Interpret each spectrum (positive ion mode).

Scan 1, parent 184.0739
minor (<10%) | 98.9849 [H4O4P+],113.9638,148.0397,166.0500
moderate (10-40%) | 125.0002 [C2H6O4P+]
major (>40%) | 86.0971 [C5H12N+],184.0737 [C5H15NO4P+ precursor]
Call: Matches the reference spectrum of Phosphocholine. Formula C5H15NO4P, ion [M]+, structure C[N+](C)(C)CCOP(=O)(O)O. Eluted at 1.0 min.

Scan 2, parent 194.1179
minor (<10%) | 107.0497 [C7H7O+]
moderate (10-40%) | 152.0709 [C8H10NO2+]
major (>40%) | 135.0444 [C8H7O2+],194.1179 [C11H16NO2+ precursor]
Call: Composition C11H16NO2+; not identified further. (p = 0.99). Eluted at 1.1 min.
Candidates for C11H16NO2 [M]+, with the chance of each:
(4-carboxyphenyl)methyl-trimethylazanium, C[N+](C)(C)Cc1ccc(C(=O)O)cc1 (0.15)
C[N+](C)(C)CC(=O)c1ccc(O)cc1 (in silico) (0.07)
not listed (0.78)

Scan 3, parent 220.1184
minor (<10%) | 85.0655 [C5H9O+],95.0498 [C6H7O+],98.0243 [C4H4NO2+],103.0760 [C5H11O2+ from *C(O)C(C)(C)CO],142.0862 [C7H12NO2+]
moderate (10-40%) | 116.0347 [C4H6NO3+ from *C(=O)NCCC(=O)O],124.0758 [C7H10NO+],184.0970 [C9H14NO3+],202.1077 [C9H16NO4+]
major (>40%) | 90.0556 [C3H8NO2+],220.1184 [C9H18NO5+ precursor]
Call: Putatively pantothenic acid (C9H17NO5, [M+H]+): CC(C)(CO)C(O)C(=O)NCCC(=O)O. Eluted at 1.4 min.

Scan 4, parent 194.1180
minor (<10%) | 107.0498 [C7H7O+]
major (>40%) | 135.0444 [C8H7O2+],152.0709 [C8H10NO2+],194.1179 [C11H16NO2+ precursor]
Call: Composition C11H16NO2+; not identified further. (p = 1.00). Eluted at 1.6 min.
Candidates, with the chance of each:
isoproterenol, CC(C)NCC(O)c1ccc(O)c(O)c1 as [M+H-H2O]+ (0.14)
2-phenyl-2-(propan-2-ylamino)acetic acid, CC(C)NC(C(=O)O)c1ccccc1 as [M+H]+ (0.06)
(4-carboxyphenyl)methyl-trimethylazanium, C[N+](C)(C)Cc1ccc(C(=O)O)cc1 as [M]+ (0.05)
2-phenyl-2-(propylamino)acetic acid, CCCNC(C(=O)O)c1ccccc1 as [M+H]+ (0.04)
not listed (0.71)

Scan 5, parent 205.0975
minor (<10%) | 132.0811 [C9H10N+],159.0920 [C10H11N2+],170.0603 [C11H8NO+]
moderate (10-40%) | 118.0656 [C8H8N+],144.0811 [C10H10N+]
major (>40%) | 146.0603 [C9H8NO+],188.0709 [C11H10NO2+]
Call: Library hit: Tryptophan; C11H12N2O2; [M+H]+; NC(Cc1c[nH]c2ccccc12)C(=O)O. The isomer O=C(O)CNCc1c[nH]c2ccccc12 fits about as well. Eluted at 2.0 min.

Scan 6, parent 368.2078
minor (<10%) | 132.0654 [C5H10NO3+],159.0923,272.1654 [C17H22NO2+],284.1653 [C18H22NO2+],296.1653 [C19H22NO2+]
moderate (10-40%) | 91.0549 [C7H7+],314.1757 [C19H24NO3+],332.1859,368.2076 [C19H30NO6+ precursor]
major (>40%) | 350.1968 [C19H28NO5+]
Call: Ion C19H30NO6+, likely [M+H]+ of C19H29NO6; structure open. (p = 0.76). Eluted at 2.9 min.

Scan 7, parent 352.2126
minor (<10%) | 91.0549 [C7H7+],316.1913 [C19H26NO3+]
moderate (10-40%) | 132.0659 [C5H10NO3+],352.2124 [C19H30NO5+ precursor]
major (>40%) | 334.2018 [C19H28NO4+]
Call: Ion C19H30NO5+, likely [M+H]+ of C19H29NO5; structure open. (p = 0.96). Eluted at 3.0 min.

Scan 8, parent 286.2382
minor (<10%) | 81.0705 [C6H9+],85.0654 [C5H9O+],85.1018 [C6H13+],93.0704 [C7H9+],95.0859 [C7H11+],97.0656 [C6H9O+],107.0862 [C8H11+],109.1019 [C8H13+],135.1172 [C10H15+],223.2055,251.2017 [C16H27O2+]
moderate (10-40%) | 250.2168 [C16H28NO+]
major (>40%) | 268.2275 [C16H30NO2+],286.2382 [C16H32NO3+ precursor]
Call: Ion C16H32NO3+, likely [M+H]+ of C16H31NO3; structure open. (p = 0.83). Eluted at 3.7 min.

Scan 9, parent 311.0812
minor (<10%) | 154.0615 [C6H8N3O2+ from *Nc1cc(OC)nc(OC)n1],155.0691,173.0586,230.0800
moderate (10-40%) | 92.0501 [C6H6N+ from *c1ccc(N)cc1],108.0449 [C6H6NO+],218.0233 [C6H8N3O4S+ from *S(=O)(=O)Nc1cc(OC)nc(OC)n1],245.1037 [C12H13N4O2+]
major (>40%) | 156.0117 [C6H6NO2S+ from *S(=O)(=O)c1ccc(N)cc1],156.0771 [C6H10N3O2+ from *Nc1cc(OC)nc(OC)n1],311.0813 [C12H15N4O4S+ precursor]
Call: Level 2: Sulfadimethoxine | C12H14N4O4S | [M+H]+ | COc1cc(NS(=O)(=O)c2ccc(N)cc2)nc(OC)n1 Isomers are not excluded. Eluted at 4.0 min.

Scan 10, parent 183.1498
minor (<10%) | 83.0499 [C5H7O+],84.0816 [C5H10N+],84.9605,100.9573,131.9746,141.9589,159.9697
moderate (10-40%) | 85.0655 [C5H9O+],118.9678,141.9845,183.1493 [C10H19N2O+ precursor]
major (>40%) | 100.0763 [C5H10NO+],113.9642,156.1387 [C9H18NO+]
Call: Ion C10H19N2O+, likely [M+H]+ of C10H18N2O; structure open. (p = 0.94). Eluted at 4.1 min.

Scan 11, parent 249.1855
minor (<10%) | 95.0862 [C7H11+],107.0500 [C7H7O+],124.0875,143.0851,143.9966,147.0806 [C10H11O+],157.1021,203.1800 [C15H23+]
moderate (10-40%) | 79.0550 [C6H7+],81.0707 [C6H9+],91.0551 [C7H7+],93.0706 [C7H9+],105.0707 [C8H9+],107.0862 [C8H11+],119.0861 [C9H11+],121.1018 [C9H13+],131.0855 [C10H11+],133.1019 [C10H13+],137.0967 [C9H13O+],147.1172 [C11H15+],151.1118 [C10H15O+],165.1277 [C11H17O+],189.1645 [C14H21+],213.1649 [C16H21+],231.1746 [C16H23O+]
major (>40%) | 85.0655 [C5H9O+],149.0963 [C10H13O+],249.1848 [C16H25O2+ precursor]
Call: Composition C16H25O2+; not identified further. (p = 1.00). Eluted at 4.5 min.

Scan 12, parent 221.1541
minor (<10%) | 81.0706 [C6H9+],107.0862 [C8H11+],111.0445 [C6H7O2+],121.0654 [C8H9O+],123.0813 [C8H11O+],125.0602 [C7H9O2+],129.0706,137.0967 [C9H13O+],143.0855 [C11H11+],147.1173 [C11H15+]
moderate (10-40%) | 85.0291 [C4H5O2+],90.9774,91.0549 [C7H7+],93.0706 [C7H9+],95.0862 [C7H11+],105.0705 [C8H9+],119.0859 [C9H11+],133.1015 [C10H13+],147.0808 [C10H11O+],151.0758 [C9H11O2+],155.1071 [C9H15O2+],159.1169 [C12H15+],165.0914 [C10H13O2+],175.1487 [C13H19+],185.1326 [C14H17+]
major (>40%) | 161.1328 [C12H17+],203.1434 [C14H19O+],221.1541 [C14H21O2+ precursor]
Call: Composition C14H21O2+; not identified further. (p = 1.00). Eluted at 4.6 min.

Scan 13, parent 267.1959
minor (<10%) | 79.0550 [C6H7+],81.0707 [C6H9+],83.0501 [C5H7O+],95.0862 [C7H11+],107.0498 [C7H7O+],107.0861 [C8H11+],117.0705 [C9H9+],119.0861 [C9H11+],133.0653 [C9H9O+],147.1173 [C11H15+],202.8966
moderate (10-40%) | 83.0862 [C6H11+],91.0549 [C7H7+],93.0706 [C7H9+],105.0706 [C8H9+],133.1016 [C10H13+],135.0808 [C9H11O+],165.1281 [C11H17O+],220.9066,231.1744,249.1861 [C16H25O2+]
major (>40%) | 99.0811 [C6H11O+],151.1120 [C10H15O+]
Call: Composition C16H27O3+; not identified further. (p = 1.00). Eluted at 4.7 min.

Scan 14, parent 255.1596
minor (<10%) | 95.0862 [C7H11+],111.0812 [C7H11O+],125.0967 [C8H13O+],137.0963 [C9H13O+],153.0919 [C9H13O2+],167.1430 [C11H19O+],191.1438 [C13H19O+],255.1606 [C14H23O4+ precursor]
moderate (10-40%) | 109.1016 [C8H13+],139.0756 [C8H11O2+],149.1327 [C11H17+],151.1485 [C11H19+]
major (>40%) | 195.1384 [C12H19O2+]
Call: Composition C14H23O4+; not identified further. (p = 0.99). Eluted at 4.8 min.

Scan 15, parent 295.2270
moderate (10-40%) | 79.0550 [C6H7+],83.0862 [C6H11+],85.0654 [C5H9O+],90.9773,91.0548 [C7H7+],105.0704 [C8H9+],109.1017 [C8H13+],119.0858 [C9H11+],123.1172 [C9H15+],131.0858 [C10H11+],133.1015 [C10H13+],137.0965 [C9H13O+],145.1013 [C11H13+],147.1168 [C11H15+],149.1330 [C11H17+],151.1122 [C10H15O+],159.1173 [C12H15+],161.1331 [C12H17+],185.1321,259.2057
major (>40%) | 81.0707 [C6H9+],93.0705 [C7H9+],95.0862 [C7H11+],107.0861 [C8H11+],111.0809 [C7H11O+],121.1015 [C9H13+],135.1172 [C10H15+],277.2167 [C18H29O2+]
Call: Composition C18H31O3+; not identified further. (p = 1.00). Eluted at 5.0 min.

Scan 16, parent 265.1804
minor (<10%) | 95.0860 [C7H11+],107.0497 [C7H7O+],123.0811 [C8H11O+],123.1174 [C9H15+],131.9141,145.1021 [C11H13+],245.2974
moderate (10-40%) | 81.0707 [C6H9+],83.0499 [C5H7O+],99.0447 [C5H7O2+],105.0705 [C8H9+],107.0862 [C8H11+],121.1014 [C9H13+],128.9533,131.0860 [C10H11+],149.0964 [C10H13O+],151.0758 [C9H11O2+],167.1432 [C11H19O+],187.1495 [C14H19+],201.1646 [C15H21+],219.1751 [C15H23O+],237.1857 [C15H25O2+],247.1701 [C16H23O2+],265.1813 [C16H25O3+ precursor]
major (>40%) | 99.0810 [C6H11O+],111.0446 [C6H7O2+],127.0394 [C6H7O3+],167.1069 [C10H15O2+]
Call: Composition C16H25O3+; not identified further. (p = 0.99). Eluted at 5.1 min.

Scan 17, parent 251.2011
minor (<10%) | 79.0551 [C6H7+],83.0862 [C6H11+],107.0862 [C8H11+],117.0703 [C9H9+],123.1178 [C9H15+],135.0816 [C9H11O+],147.1169 [C11H15+],151.1124 [C10H15O+]
moderate (10-40%) | 81.0709 [C6H9+],91.0548 [C7H7+],93.0705 [C7H9+],95.0862 [C7H11+],97.0655 [C6H9O+],105.0707 [C8H9+],109.0655 [C7H9O+],109.1020 [C8H13+],121.1017 [C9H13+],131.0860 [C10H11+],135.1172 [C10H15+],149.1325 [C11H17+],153.1280 [C10H17O+],159.1172,167.1434 [C11H19O+],215.1803 [C16H23+],233.1911 [C16H25O+]
major (>40%) | 85.0655 [C5H9O+],133.1016 [C10H13+],251.2012 [C16H27O2+ precursor]
Call: Composition C16H27O2+; not identified further. (p = 0.99). Eluted at 5.1 min.

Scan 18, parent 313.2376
minor (<10%) | 175.1485
moderate (10-40%) | 79.0549 [C6H7+],81.0706 [C6H9+],91.0549 [C7H7+],93.0705 [C7H9+],95.0863 [C7H11+],105.0705 [C8H9+],107.0864 [C8H11+],117.0705 [C9H9+],119.0860 [C9H11+],121.1018 [C9H13+],133.1020 [C10H13+],135.1171 [C10H15+],139.0756 [C8H11O2+],141.1280 [C9H17O+],143.0860 [C11H11+],151.1122 [C10H15O+],159.1172 [C12H15+],171.1173 [C13H15+],179.1435 [C12H19O+],241.1957 [C18H25+],295.2265
major (>40%) | 99.0811 [C6H11O+],145.1015 [C11H13+],161.1328 [C12H17+],163.1120 [C11H15O+],259.2061 [C18H27O+],277.2165
Call: Composition C18H33O4+; not identified further. (p = 0.99). Eluted at 5.1 min.

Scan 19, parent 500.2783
minor (<10%) | 109.1015 [C8H13+],129.0551 [C6H9O3+],143.0856 [C11H11+],147.1175 [C11H15+],171.1175 [C13H15+],173.0216 [C3H10O6P+],173.1333 [C13H17+],216.0644 [C5H15NO6P+]
moderate (10-40%) | 79.0551 [C6H7+],81.0707 [C6H9+],91.0549 [C7H7+],93.0706 [C7H9+],95.0861 [C7H11+],98.9849 [H4O4P+],105.0704 [C8H9+],107.0861 [C8H11+],117.0704 [C9H9+],119.0859 [C9H11+],121.1015 [C9H13+],129.0705 [C10H9+],131.0856 [C10H11+],133.1013 [C10H13+],145.1014 [C11H13+],157.1018 [C12H13+],159.1167 [C12H15+],201.1646 [C15H21+],328.2630
major (>40%) | 359.2584
Call: lysophosphatidylethanolamine; LPE 20:5; C25H42NO7P; [M+H]+. Eluted at 5.2 min.

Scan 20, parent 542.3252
minor (<10%) | 125.0002 [C2H6O4P+],524.3145 [C28H47NO6P+]
moderate (10-40%) | 86.0971 [C5H12N+],542.3250 [C28H49NO7P+ precursor]
major (>40%) | 104.1075 [C5H14NO+],184.0736 [C5H15NO4P+]
Call: lysophosphatidylcholine; LPC 20:5; C28H48NO7P; [M+H]+. Eluted at 5.2 min.

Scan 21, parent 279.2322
minor (<10%) | 83.0864 [C6H11+],137.1328 [C10H17+],149.1331 [C11H17+],151.1489 [C11H19+],153.1281 [C10H17O+],159.1164,163.1485 [C12H19+],243.2127 [C18H27+]
moderate (10-40%) | 79.0550 [C6H7+],80.9486,85.1018 [C6H13+],91.0549 [C7H7+],93.0706 [C7H9+],99.0812 [C6H11O+],107.0858 [C8H11+],109.1016 [C8H13+],113.0965 [C7H13O+],121.1019 [C9H13+],123.1171 [C9H15+],133.1020 [C10H13+],135.1175 [C10H15+],147.1173 [C11H15+],165.1276 [C11H17O+],173.1331,261.2230 [C18H29O+]
major (>40%) | 81.0707 [C6H9+],95.0862 [C7H11+],279.2325 [C18H31O2+ precursor]
Call: Composition C18H31O2+; not identified further. (p = 1.00). Eluted at 5.3 min.

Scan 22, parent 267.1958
minor (<10%) | 121.0654 [C8H9O+]
moderate (10-40%) | 81.0706 [C6H9+],83.0862 [C6H11+],91.0549 [C7H7+],93.0707 [C7H9+],95.0862 [C7H11+],97.1019 [C7H13+],109.1016 [C8H13+],111.0445 [C6H7O2+],111.1174 [C8H15+],119.0858 [C9H11+],133.0652 [C9H9O+],133.1014 [C10H13+],147.1172 [C11H15+],155.1433 [C10H19O+],165.0913 [C10H13O2+],189.1639 [C14H21+],202.8960,203.1797 [C15H23+],220.9066,221.1903 [C15H25O+],231.1745 [C16H23O+],249.1852 [C16H25O2+],267.1960 [C16H27O3+ precursor]
major (>40%) | 85.1019 [C6H13+],101.0239 [C4H5O3+],113.0966 [C7H13O+],137.0964 [C9H13O+]
Call: Composition C16H27O3+; not identified further. (p = 0.99). Eluted at 5.3 min.

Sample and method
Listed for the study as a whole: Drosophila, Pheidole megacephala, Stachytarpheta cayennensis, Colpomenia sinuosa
MS platform: Q Exactive
Method: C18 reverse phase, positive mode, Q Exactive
Material: insect
Extract: methanol-water (4:1)
Latitude and longitude as deposited: 21.64 N, 158.06 W
Study: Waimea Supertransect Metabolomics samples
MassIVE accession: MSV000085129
